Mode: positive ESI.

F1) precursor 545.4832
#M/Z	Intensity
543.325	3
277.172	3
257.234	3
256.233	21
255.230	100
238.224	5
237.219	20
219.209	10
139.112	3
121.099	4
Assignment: The ion is C32H65O6+. (p = 0.99). RT 5.8 min.
Candidates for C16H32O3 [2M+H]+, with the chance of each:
10-hydroxypalmitic acid, CCCCCCC(O)CCCCCCCCC(=O)O 0.08
16-hydroxypalmitic acid, O=C(O)CCCCCCCCCCCCCCCO 0.05
not listed 0.87
Assigned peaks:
219.209 C16H27+
237.219 C16H29O+
255.230 C16H31O2+

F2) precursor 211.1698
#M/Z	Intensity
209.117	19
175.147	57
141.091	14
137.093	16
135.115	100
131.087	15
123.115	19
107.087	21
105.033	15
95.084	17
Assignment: C13H23O2+; most likely C13H22O2 as [M+H]+. No structure assigned. (p = 0.92). RT 3.8 min.
Candidates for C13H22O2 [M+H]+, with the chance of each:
3-(2-oxopropyl)-2-pentylcyclopentan-1-one, CCCCCC1C(=O)CCC1CC(C)=O 0.06
2-[(6S)-6-methyloctyl]-2H-uran-5-one, CCC(C)CCCCCC1C=CC(=O)O1 0.06
C=C1CCC(O)C(C)(C)C1CCC(C)=O 0.04
CC(=O)C=CC1C(C)CC(O)CC1(C)C 0.04
not listed 0.80
Assigned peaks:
95.084 C7H11+
107.087 C8H11+
123.115 C9H15+ (C4H8O2 lost)
135.115 C10H15+ (C3H8O2 lost)
137.093 C9H13O+ (C4H10O lost)
141.091 C8H13O2+ (C5H10 lost)
175.147 C13H19+ (2 H2O lost)

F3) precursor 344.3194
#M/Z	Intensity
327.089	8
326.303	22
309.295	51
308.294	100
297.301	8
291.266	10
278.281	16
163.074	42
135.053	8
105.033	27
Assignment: C20H42NO3+; most likely C20H41NO3 as [M+H]+. No structure assigned. (p = 0.94). RT 5.2 min.
Assigned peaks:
278.281 C19H36N+ (CH6O3 lost)
291.266 C20H35O+ (2 H2O + NH3 lost)
308.294 C20H38NO+ (2 H2O lost)
326.303 C20H40NO2+ (H2O lost)

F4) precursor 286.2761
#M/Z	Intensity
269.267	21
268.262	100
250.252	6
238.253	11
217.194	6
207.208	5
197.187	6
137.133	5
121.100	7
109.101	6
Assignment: The ion is C17H36NO2+. (p = 0.94). RT 5.1 min.
Assigned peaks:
109.101 C8H13+
121.100 C9H13+
137.133 C10H17+
197.187 C13H25O+ (C4H11NO lost)
207.208 C15H27+ (C2H9NO2 lost)
238.253 C16H32N+ (CH4O2 lost)
250.252 C17H32N+ (2 H2O lost)
268.262 C17H34NO+ (H2O lost)

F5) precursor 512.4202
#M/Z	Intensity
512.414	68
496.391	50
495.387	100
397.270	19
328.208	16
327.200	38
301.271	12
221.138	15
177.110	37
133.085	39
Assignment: C26H58NO8+; most likely C26H54O8 as [M+NH4]+. No structure assigned. Class: Organooxygen compounds. (p = 0.93). RT 6.7 min.
Candidates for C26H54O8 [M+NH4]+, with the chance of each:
Dodecylheptaglycol, CCCCCCCCCCCCOCCOCCOCCOCCOCCOCCOCCO 0.42
not listed 0.58
Assigned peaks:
133.085 C6H13O3+
177.110 C8H17O4+
221.138 C10H21O5+
327.200 C14H31O8+
495.387 C26H55O8+ (NH3 lost)
512.414 precursor

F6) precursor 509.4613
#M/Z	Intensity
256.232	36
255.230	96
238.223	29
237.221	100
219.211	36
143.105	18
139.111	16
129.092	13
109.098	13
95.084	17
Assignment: The ion is C32H61O4+. (p = 0.98). RT 7.2 min.
Assigned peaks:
95.084 C7H11+
139.111 C9H15O+
143.105 C8H15O2+
219.211 C16H27+
237.221 C16H29O+
255.230 C16H31O2+

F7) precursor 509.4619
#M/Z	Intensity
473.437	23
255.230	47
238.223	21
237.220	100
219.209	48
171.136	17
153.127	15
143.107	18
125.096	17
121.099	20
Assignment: The ion is C32H61O4+. (p = 0.98). RT 7.2 min.
Assigned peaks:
121.099 C9H13+
125.096 C8H13O+
143.107 C8H15O2+
153.127 C10H17O+
171.136 C10H19O2+
219.209 C16H27+
237.220 C16H29O+
255.230 C16H31O2+
473.437 C32H57O2+ (2 H2O lost)

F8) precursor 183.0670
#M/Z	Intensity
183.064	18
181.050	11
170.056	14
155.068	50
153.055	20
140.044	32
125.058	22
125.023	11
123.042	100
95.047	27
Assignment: C9H11O4+; most likely C9H10O4 as [M+H]+. No structure assigned. (p = 0.94). RT 2.6 min.
Candidates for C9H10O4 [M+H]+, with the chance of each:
Syringaldehyde, COc1cc(C=O)cc(OC)c1O 0.28
5-hydroxy-2,4-dimethoxybenzaldehyde, COc1cc(OC)c(C=O)cc1O 0.03
4-hydroxy-2,5-dimethoxybenzaldehyde, COc1cc(C=O)c(OC)cc1O 0.03
not listed 0.66
Assigned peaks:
95.047 C6H7O+ (C3H4O3 lost)
123.042 C7H7O2+ (C2H4O2 lost)
125.023 C6H5O3+ (C3H6O lost)
125.058 C7H9O2+ (C2H2O2 lost)
153.055 C8H9O3+ (CH2O lost)
155.068 C8H11O3+ (CO lost)
183.064 precursor

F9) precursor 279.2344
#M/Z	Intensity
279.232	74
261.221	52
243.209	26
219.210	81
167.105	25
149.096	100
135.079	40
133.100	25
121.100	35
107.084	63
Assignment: The ion is C18H31O2+. Class: Fatty Acyls. (p = 0.97). RT 6.2 min.
Assigned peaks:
107.084 C8H11+
121.100 C9H13+
133.100 C10H13+
135.079 C9H11O+
149.096 C10H13O+
167.105 C10H15O2+
219.210 C16H27+ (C2H4O2 lost)
243.209 C18H27+ (2 H2O lost)
261.221 C18H29O+ (H2O lost)
279.232 precursor

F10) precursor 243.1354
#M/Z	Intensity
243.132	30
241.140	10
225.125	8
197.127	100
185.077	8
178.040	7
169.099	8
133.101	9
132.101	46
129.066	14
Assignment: C11H19N2O4+; most likely C11H18N2O4 as [M+H]+. No structure assigned. Class: Carboxylic acids and derivatives. (p = 0.90). RT 2.2 min.
Candidates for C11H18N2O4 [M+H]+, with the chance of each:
Pyroglutamylleucine, CC(C)CC(NC(=O)C1CCC(=O)N1)C(=O)O 0.39
PyroglutamylIsoleucine, CCC(C)C(NC(=O)C1CCC(=O)N1)C(=O)O 0.16
2-[(5-oxopyrrolidine-2-carbonyl)amino]hexanoic acid, CCCCC(NC(=O)C1CCC(=O)N1)C(=O)O 0.06
not listed 0.39
Assigned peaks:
129.066 C5H9N2O2+
132.101 C6H14NO2+
133.101 C10H13+
197.127 C10H17N2O2+ (CH2O2 lost)
243.132 precursor

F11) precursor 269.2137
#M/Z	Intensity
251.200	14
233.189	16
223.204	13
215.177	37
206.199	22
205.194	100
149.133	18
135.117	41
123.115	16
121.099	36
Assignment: The ion is C16H29O3+. (p = 0.98). RT 6.0 min.
Assigned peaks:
121.099 C9H13+
123.115 C9H15+
135.117 C10H15+
149.133 C11H17+
205.194 C15H25+ (CH2O2 + H2O lost)
215.177 C16H23+ (3 H2O lost)
223.204 C15H27O+ (CH2O2 lost)
233.189 C16H25O+ (2 H2O lost)
251.200 C16H27O2+ (H2O lost)

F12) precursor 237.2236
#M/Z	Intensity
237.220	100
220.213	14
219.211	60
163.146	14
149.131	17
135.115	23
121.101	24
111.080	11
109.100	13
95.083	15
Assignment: The ion is C16H29O+. (p = 1.00). RT 7.2 min.
Assigned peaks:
95.083 C7H11+
109.100 C8H13+
111.080 C7H11O+
121.101 C9H13+
135.115 C10H15+
149.131 C11H17+ (C5H12O lost)
163.146 C12H19+ (C4H10O lost)
219.211 C16H27+ (H2O lost)
237.220 precursor

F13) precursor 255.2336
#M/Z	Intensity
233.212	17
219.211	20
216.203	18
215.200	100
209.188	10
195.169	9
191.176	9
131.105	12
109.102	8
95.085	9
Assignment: The ion is C16H31O2+. (p = 0.99). RT 6.6 min.
Assigned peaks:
95.085 C7H11+
109.102 C8H13+
131.105 C7H15O2+
209.188 C14H25O+ (C2H6O lost)
215.200 C13H27O2+ (C3H4 lost)
219.211 C16H27+ (2 H2O lost)

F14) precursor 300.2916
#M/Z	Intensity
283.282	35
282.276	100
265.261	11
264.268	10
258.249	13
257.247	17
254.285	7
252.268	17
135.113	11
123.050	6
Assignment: The ion is C18H38NO2+. (p = 0.99). RT 5.3 min.
Assigned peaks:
252.268 C17H34N+ (CH4O2 lost)
254.285 C17H36N+ (CH2O2 lost)
257.247 C16H33O2+ (C2H5N lost)
264.268 C18H34N+ (2 H2O lost)
282.276 C18H36NO+ (H2O lost)

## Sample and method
Organism or sample type: Homo sapiens
Mass spectrometer: maXis
Sample metadata: material: skin swab
Title: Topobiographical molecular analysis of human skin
